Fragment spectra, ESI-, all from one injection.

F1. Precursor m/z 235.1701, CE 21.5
178.099 ... 4, 191.107 ... 3, 207.066 ... 1, 220.146 ... 100 <C14H20O2-•>, 235.170 ... 45 <C15H23O2- (precursor)>
What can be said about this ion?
Likely formula C15H24O2 ([M-H]-, ion C15H23O2-). Confidence 0.99. Elutes at 1.0 min.
Candidates for C15H24O2 [M-H]-, with the chance of each: 2,6-di-tert-butyl-4-methoxyphenol, COc1cc(C(C)(C)C)c(O)c(C(C)(C)C)c1 22%; 2,3-dibutyl-4-methoxyphenol, CCCCc1c(O)ccc(OC)c1CCCC 12%; 2,5-dibutyl-4-methoxyphenol, CCCCc1cc(OC)c(CCCC)cc1O 9%; 2,5-Di-tert-butyl-4-methoxyphenol, COc1cc(C(C)(C)C)c(O)cc1C(C)(C)C 9%; other 48%

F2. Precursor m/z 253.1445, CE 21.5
71.049 ... 2, 99.044 ... 2, 99.080 ... 3, 121.028 ... 2, 166.062 ... 1, 179.143 ... 2, 181.122 ... 2, 185.081 ... 2, 191.143 ... 2, 193.122 ... 2, 197.154 ... 5 <C12H21O2- loss of C2O2>, 207.139 ... 5 <C13H19O2- loss of CH2O2>, 209.120 ... 3, 209.154 ... 100 <C13H21O2- loss of CO2>, 223.134 ... 8 <C13H19O3- loss of CH2O>, 235.061 ... 3, 235.133 ... 5 <C14H19O3- loss of H2O>, 253.144 ... 42 <C14H21O4- (precursor)>
Identity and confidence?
Ion formula C14H21O4-; adduct and structure open. Confidence 1.00. Elutes at 1.1 min.

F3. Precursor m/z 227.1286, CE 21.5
57.033 ... 1, 59.012 ... 1, 72.991 ... 2, 73.895 ... 1, 93.033 ... 2, 99.007 ... 1, 101.059 ... 3, 103.992 ... 1, 112.984 ... 4, 121.028 ... 4, 129.054 ... 1, 139.112 ... 3, 153.127 ... 1, 155.107 ... 1, 158.975 ... 1, 165.091 ... 1, 165.128 ... 5 <C11H17O- loss of CH2O3>, 170.058 ... 1, 171.138 ... 1, 181.086 ... 16 <C10H13O3- loss of C2H6O>, 183.103 ... 3 <C10H15O3- loss of C2H4O>, 183.138 ... 33 <C11H19O2- loss of CO2>, 197.119 ... 1, 199.133 ... 9 <C11H19O3- loss of CO>, 209.082 ... 1, 209.118 ... 8 <C12H17O3- loss of H2O>, 227.128 ... 100 <C12H19O4- (precursor)>
Best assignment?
Likely formula C12H20O4 ([M-H]-, ion C12H19O4-). Confidence 0.95. Elutes at 1.1 min.

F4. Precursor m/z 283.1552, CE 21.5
59.012 ... 2, 60.992 ... 3, 101.059 ... 6, 111.894 ... 1, 129.054 ... 6, 131.070 ... 2, 135.044 ... 3, 141.091 ... 2, 143.070 ... 2 <C7H11O3->, 153.090 ... 2, 154.100 ... 1, 157.086 ... 5 <C8H13O3->, 167.070 ... 2, 169.086 ... 6 <C9H13O3->, 182.094 ... 4, 193.159 ... 3 <C13H21O- loss of C2H2O4>, 195.174 ... 3 <C13H23O- loss of C2O4>, 197.154 ... 4 <C12H21O2- loss of C3H2O3>, 199.132 ... 1, 211.133 ... 5 <C12H19O3- loss of C3H4O2>, 211.169 ... 3 <C13H23O2- loss of C2O3>, 221.154 ... 10 <C14H21O2- loss of CH2O3>, 223.134 ... 2 <C13H19O3- loss of C2H4O2>, 239.165 ... 8 <C14H23O3- loss of CO2>, 239.202 ... 1, 265.145 ... 4 <C15H21O4- loss of H2O>, 265.180 ... 2, 283.155 ... 100 <C15H23O5- (precursor)>
Best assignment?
Ion formula C15H23O5-; adduct and structure open. Confidence 0.99. Elutes at 1.1 min.

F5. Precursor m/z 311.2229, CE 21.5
69.963 ... 1, 139.112 ... 4, 171.102 ... 6 <C9H15O3->, 193.123 ... 2 <C12H17O2->, 211.133 ... 2 <C12H19O3->, 223.206 ... 1 <C15H27O- loss of C3H4O3>, 267.196 ... 2 <C16H27O3- loss of C2H4O>, 293.212 ... 12 <C18H29O3- loss of H2O>, 311.223 ... 100 <C18H31O4- (precursor)>
Annotation?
Ion formula C18H31O4-; adduct and structure open. Confidence 1.00. Elutes at 1.2 min.

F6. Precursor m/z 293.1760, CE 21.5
71.012 ... 8, 220.147 ... 9, 221.154 ... 65 <C14H21O2- loss of C3H4O2>, 236.105 ... 100 <C13H16O4-•>, 237.113 ... 1, 249.186 ... 1, 293.176 ... 39 <C17H25O4- (precursor)>
Identity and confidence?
Ion formula C17H25O4-; adduct and structure open. Confidence 1.00. Elutes at 1.3 min.

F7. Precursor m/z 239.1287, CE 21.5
101.059 ... 6, 154.062 ... 15, 167.143 ... 2, 182.058 ... 4, 195.138 ... 100 <C12H19O2- loss of CO2>, 196.142 ... 1, 239.129 ... 24 <C13H19O4- (precursor)>
What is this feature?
Likely formula C13H20O4 ([M-H]-, ion C13H19O4-). Confidence 0.99. Elutes at 1.3 min.
Candidates for C13H20O4 [M-H]-, with the chance of each: CC(C)CC(=O)C1=C(O)C(CC(C)C)OC1=O 7%; CC(C)(C)C(=O)C1(O)OC(=O)C=C1C(C)(C)C (in silico) 7%; other 86%

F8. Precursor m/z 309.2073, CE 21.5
69.944 ... 4, 83.049 ... 2, 99.007 ... 11, 115.075 ... 3, 119.085 ... 2, 137.096 ... 16, 153.091 ... 2, 155.107 ... 23, 171.102 ... 38 <C9H15O3->, 179.106 ... 3, 185.117 ... 1, 193.123 ... 13 <C12H17O2->, 201.113 ... 2, 208.110 ... 1, 209.118 ... 3 <C12H17O3->, 209.154 ... 8 <C13H21O2->, 211.133 ... 1, 219.175 ... 3 <C15H23O- loss of C3H6O3>, 223.098 ... 1, 247.206 ... 3 <C17H27O- loss of CH2O3>, 263.202 ... 2, 265.181 ... 2, 265.217 ... 5 <C17H29O2- loss of CO2>, 273.186 ... 2, 281.176 ... 1, 281.210 ... 1, 291.197 ... 67 <C18H27O3- loss of H2O>, 309.207 ... 100 <C18H29O4- (precursor)>
What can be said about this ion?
Ion formula C18H29O4-; adduct and structure open. Class: Fatty Acyls. Confidence 1.00. Elutes at 1.3 min.

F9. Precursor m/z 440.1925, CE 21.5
112.004 ... 1, 276.161 ... 1, 294.171 ... 4, 332.187 ... 1, 334.166 ... 100 <C18H24NO5->, 350.197 ... 1, 394.187 ... 24 <C20H28NO7- loss of CH2O2>
What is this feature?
Ion formula C21H30NO9-; adduct and structure open. Confidence 1.00. Elutes at 1.4 min.

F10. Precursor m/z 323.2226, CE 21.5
116.015 ... 4, 129.878 ... 7, 171.102 ... 16 <C9H15O3->, 173.868 ... 19, 174.955 ... 31, 279.232 ... 6 <C18H31O2- loss of CO2>, 305.178 ... 10, 305.212 ... 100 <C19H29O3- loss of H2O>, 323.222 ... 89 <C19H31O4- (precursor)>
Identity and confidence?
Ion formula C19H31O4-; adduct and structure open. Confidence 0.99. Elutes at 1.8 min.

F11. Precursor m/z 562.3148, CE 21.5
51.979 ... 1, 94.022 ... 1, 109.905 ... 1, 157.158 ... 1, 194.028 ... 1, 224.067 ... 2, 242.078 ... 2, 277.186 ... 2, 277.217 ... 65 <C18H29O2->, 277.249 ... 1, 300.031 ... 1, 386.920 ... 1, 502.294 ... 100 <C25H45NO7P- loss of C2H4O2>
What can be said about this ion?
[M+HCOO]- of LPC 18:3, C26H48NO7P (rule-based lipid annotation). Double-bond position and branching are not determined. Elutes at 1.8 min.

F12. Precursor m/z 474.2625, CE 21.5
196.037 ... 4, 214.048 ... 4, 277.185 ... 2, 277.217 ... 100 <C18H29O2->, 277.249 ... 2, 325.183 ... 1, 340.020 ... 1, 474.262 ... 40 <C23H41NO7P- (precursor)>
What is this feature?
Level 3: LPE 18:3 | C23H42NO7P | [M-H]-. Double-bond position and branching are not determined. Elutes at 1.9 min.

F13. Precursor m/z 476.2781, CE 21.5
52.921 ... 3, 196.037 ... 4 <C5H11NO5P->, 214.048 ... 3, 279.233 ... 100 <C18H31O2->, 476.278 ... 48 <C23H43NO7P- (precursor)>
Best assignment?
Likely formula C23H44NO7P ([M-H]-, ion C23H43NO7P-). Class: Glycerophospholipids. Confidence 1.00. Elutes at 2.4 min.

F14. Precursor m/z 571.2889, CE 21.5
57.976 ... 1, 152.995 ... 5 <C3H6O5P->, 241.012 ... 4 <C6H10O8P->, 255.233 ... 4 <C16H31O2->, 315.049 ... 4 <C9H16O10P->, 391.225 ... 5 <C19H36O6P->, 406.657 ... 1, 511.299 ... 1, 571.289 ... 100 <C25H48O12P- (precursor)>
Best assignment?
LPI 16:0, C25H49O12P, [M-H]-; lysophosphatidylinositol by its class-specific fragments. Branching and the place of the chain on the backbone are not determined. Elutes at 2.5 min.

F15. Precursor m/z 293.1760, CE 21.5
71.012 ... 8, 193.158 ... 1, 200.859 ... 8, 212.152 ... 1, 220.146 ... 8, 221.132 ... 1, 221.154 ... 63 <C14H21O2- loss of C3H4O2>, 236.080 ... 2, 236.105 ... 100 <C13H16O4-•>, 237.110 ... 1, 293.177 ... 48 <C17H25O4- (precursor)>
What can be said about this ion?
Ion formula C17H25O4-; adduct and structure open. Confidence 1.00. Elutes at 2.6 min.

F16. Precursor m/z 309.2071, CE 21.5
99.008 ... 6, 155.106 ... 7, 171.102 ... 10 <C9H15O3->, 194.050 ... 6, 209.118 ... 6 <C12H17O3->, 209.155 ... 8 <C13H21O2->, 245.178 ... 5, 265.217 ... 12 <C17H29O2- loss of CO2>, 289.181 ... 6, 291.197 ... 37 <C18H27O3- loss of H2O>, 309.206 ... 100 <C18H29O4- (precursor)>
Annotation?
Likely formula C18H30O4 ([M-H]-, ion C18H29O4-). Confidence 0.97. Elutes at 2.7 min.

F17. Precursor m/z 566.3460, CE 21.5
71.030 ... 3, 103.029 ... 3, 224.068 ... 4, 281.249 ... 55 <C18H33O2->, 449.751 ... 3, 496.810 ... 3, 506.250 ... 6, 506.325 ... 100 <C25H49NO7P- loss of C2H4O2>
Annotation?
lysophosphatidylcholine; LPC 18:1; C26H52NO7P; [M+HCOO]-. Elutes at 3.0 min.

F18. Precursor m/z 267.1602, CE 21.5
57.048 ... 5, 59.012 ... 8, 85.890 ... 5, 100.076 ... 6, 141.091 ... 9 <C8H13O2->, 210.090 ... 6, 223.170 ... 88 <C14H23O2- loss of CO2>, 267.160 ... 100 <C15H23O4- (precursor)>
Which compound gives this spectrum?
Ion formula C15H23O4-; adduct and structure open. Confidence 1.00. Elutes at 3.2 min.

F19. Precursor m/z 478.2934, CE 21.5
157.918 ... 4, 158.921 ... 4, 161.024 ... 4, 196.038 ... 5 <C5H11NO5P->, 250.190 ... 4, 261.908 ... 4, 281.249 ... 100 <C18H33O2->, 287.940 ... 5, 294.016 ... 4, 478.294 ... 52 <C23H45NO7P- (precursor)>
Best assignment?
Level 3: LPE 18:1 | C23H46NO7P | [M-H]-. Double-bond position and branching are not determined. Elutes at 3.3 min.

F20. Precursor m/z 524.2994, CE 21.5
53.008 ... 3, 60.007 ... 3, 106.008 ... 3, 255.233 ... 74 <C16H31O2->, 268.059 ... 8 <C8H15NO7P->, 477.666 ... 4, 478.257 ... 6 <C22H41NO8P- loss of C2H6O>, 524.299 ... 100 <C24H47NO9P- (precursor)>
Best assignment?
Ion formula C24H47NO9P-; adduct and structure open. Class: Glycerophospholipids. Confidence 0.95. Elutes at 3.6 min.

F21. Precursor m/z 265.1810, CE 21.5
53.064 ... 1, 150.017 ... 2, 161.943 ... 1, 219.051 ... 2, 219.175 ... 100 <C15H23O- loss of CH2O2>, 219.197 ... 3
Best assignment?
Ion formula C16H25O3-; adduct and structure open. Confidence 0.99. Elutes at 3.6 min.

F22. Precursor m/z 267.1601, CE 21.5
55.061 ... 11, 121.028 ... 9, 127.049 ... 8, 141.091 ... 11, 223.170 ... 70 <C14H23O2- loss of CO2>, 267.160 ... 100 <C15H23O4- (precursor)>
Annotation?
Ion formula C15H23O4-; adduct and structure open. Confidence 0.93. Elutes at 4.2 min.

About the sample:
Sample origin: Solanum lycopersicum
MS platform: Thermo Q Exactive Plus Orbitrap
This injection: material: roots; method: C30 reversed phase, negative mode; strain: Moneymaker; extract: isopropanol/chloroform/methanol lipid extraction; treatment: hypoxia (48 h waterlogging); chromatography: Reversed phase; Thermo Accucore C30 (150 x 2.1mm,2.6um)
Data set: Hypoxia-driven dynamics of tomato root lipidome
